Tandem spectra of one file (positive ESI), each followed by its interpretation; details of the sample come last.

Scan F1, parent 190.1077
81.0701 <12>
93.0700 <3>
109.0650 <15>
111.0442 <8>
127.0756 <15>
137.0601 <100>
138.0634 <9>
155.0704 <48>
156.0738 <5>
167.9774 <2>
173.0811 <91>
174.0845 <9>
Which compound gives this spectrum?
Ion formula C8H16NO4+; adduct and structure open. Estimated probability 1.00. Retention 1.4 min.
Annotated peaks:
  81.0701 C6H9+
  109.0650 C7H9O+
  111.0442 C6H7O2+
  127.0756 C7H11O2+
  137.0601 C8H9O2+
  155.0704 C8H11O3+
  173.0811 C8H13O4+

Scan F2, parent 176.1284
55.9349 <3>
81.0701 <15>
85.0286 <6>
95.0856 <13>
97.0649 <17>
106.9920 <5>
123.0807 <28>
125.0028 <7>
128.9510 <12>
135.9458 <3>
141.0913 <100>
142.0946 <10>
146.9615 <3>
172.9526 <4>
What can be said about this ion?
Likely formula C8H14O3 ([M+NH4]+, ion C8H18NO3+). Estimated probability 0.95. Retention 1.4 min.
Ranked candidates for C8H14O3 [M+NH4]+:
  5-ethyl-5-[(1R)-1-hydroxyethyl]oxolan-2-one, CCC1(C(C)O)CCC(=O)O1 (0.05)
  4-ethyl-5-oxohexanoic acid, CCC(CCC(=O)O)C(C)=O (0.05)
  6-(1-hydroxyethyl)-5-methyloxan-2-one, CC(O)C1OC(=O)CCC1C (0.04)
  something else (0.86)
Annotated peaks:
  81.0701 C6H9+
  85.0286 C4H5O2+
  95.0856 C7H11+
  97.0649 C6H9O+
  123.0807 C8H11O+
  141.0913 C8H13O2+

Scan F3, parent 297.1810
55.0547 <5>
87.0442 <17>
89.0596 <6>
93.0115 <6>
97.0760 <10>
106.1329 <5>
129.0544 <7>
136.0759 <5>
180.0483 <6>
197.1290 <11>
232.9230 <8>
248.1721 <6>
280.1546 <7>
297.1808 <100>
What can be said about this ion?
Best ion formula, uncertain: C15H25N2O4+. Estimated probability 0.87. Retention 1.5 min.
Ranked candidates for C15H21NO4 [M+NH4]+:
  2-[N-(2-acetyloxyethyl)-3-methylanilino]ethyl acetate, CC(=O)OCCN(CCOC(C)=O)c1cccc(C)c1 (0.11)
  something else (0.89)
Annotated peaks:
  55.0547 C4H7+
  87.0442 C4H7O2+
  97.0760 C5H9N2+
  129.0544 C6H9O3+
  136.0759 C8H10NO+
  197.1290 C10H17N2O2+
  280.1546 C15H22NO4+
  297.1808 precursor

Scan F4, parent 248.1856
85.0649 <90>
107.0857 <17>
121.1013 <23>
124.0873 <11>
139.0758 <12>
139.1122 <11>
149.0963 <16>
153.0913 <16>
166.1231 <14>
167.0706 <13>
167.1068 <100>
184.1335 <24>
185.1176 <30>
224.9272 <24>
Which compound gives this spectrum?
Ion formula C12H26NO4+; adduct and structure open. Estimated probability 0.99. Retention 1.5 min.
Annotated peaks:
  85.0649 C5H9O+
  107.0857 C8H11+
  121.1013 C9H13+
  139.1122 C9H15O+
  149.0963 C10H13O+
  153.0913 C9H13O2+
  166.1231 C10H16NO+
  167.1068 C10H15O2+
  184.1335 C10H18NO2+
  185.1176 C10H17O3+

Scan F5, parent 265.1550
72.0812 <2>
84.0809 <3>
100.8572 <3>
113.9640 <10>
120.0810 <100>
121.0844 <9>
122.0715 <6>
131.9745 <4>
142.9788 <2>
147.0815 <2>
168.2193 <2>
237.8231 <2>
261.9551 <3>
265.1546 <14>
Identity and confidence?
Likely formula C14H20N2O3 ([M+H]+, ion C14H21N2O3+). Class: Carboxylic acids and derivatives. Estimated probability 0.98. Retention 1.5 min.
Ranked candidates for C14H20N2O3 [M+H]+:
  Phenylalanylvaline, CC(C)C(NC(=O)C(N)Cc1ccccc1)C(=O)O (0.09)
  CC(C)C(NC(=O)CNCc1ccccc1)C(=O)O (0.05)
  something else (0.86)
Annotated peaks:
  120.0810 C8H10N+
  265.1546 precursor

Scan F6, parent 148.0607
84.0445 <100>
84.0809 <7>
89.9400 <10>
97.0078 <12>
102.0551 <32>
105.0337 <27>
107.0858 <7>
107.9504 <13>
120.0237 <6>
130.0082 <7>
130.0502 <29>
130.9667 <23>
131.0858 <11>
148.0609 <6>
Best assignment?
C5H9NO4, seen as [M+H]+; assigned to glutamic acid, NC(CCC(=O)O)C(=O)O. Class: Carboxylic acids and derivatives. Estimated probability 0.91. Retention 1.5 min.
Ranked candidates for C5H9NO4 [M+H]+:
  glutamic acid, NC(CCC(=O)O)C(=O)O (0.91)
  something else (0.09)
Annotated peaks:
  84.0445 C4H6NO+
  102.0551 C4H8NO2+
  130.0502 C5H8NO3+
  148.0609 precursor

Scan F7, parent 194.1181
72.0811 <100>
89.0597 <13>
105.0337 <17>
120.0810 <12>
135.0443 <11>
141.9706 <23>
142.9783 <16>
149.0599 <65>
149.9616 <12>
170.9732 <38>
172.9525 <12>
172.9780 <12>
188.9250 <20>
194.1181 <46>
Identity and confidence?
Likely formula C11H15NO2 ([M+H]+, ion C11H16NO2+). Class: Benzene and substituted derivatives. Estimated probability 0.93. Retention 1.6 min.
Ranked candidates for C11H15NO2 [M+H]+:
  2-(Dimethylamino)ethyl benzoate, CN(C)CCOC(=O)c1ccccc1 (0.40)
  something else (0.60)
Annotated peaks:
  72.0811 C4H10N+
  105.0337 C7H5O+
  120.0810 C8H10N+
  135.0443 C8H7O2+
  149.0599 C9H9O2+
  194.1181 precursor

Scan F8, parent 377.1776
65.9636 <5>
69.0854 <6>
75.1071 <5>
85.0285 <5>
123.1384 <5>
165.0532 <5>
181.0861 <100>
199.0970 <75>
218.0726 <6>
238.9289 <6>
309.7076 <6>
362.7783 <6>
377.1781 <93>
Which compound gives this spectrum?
Unassigned. Retention 1.7 min.
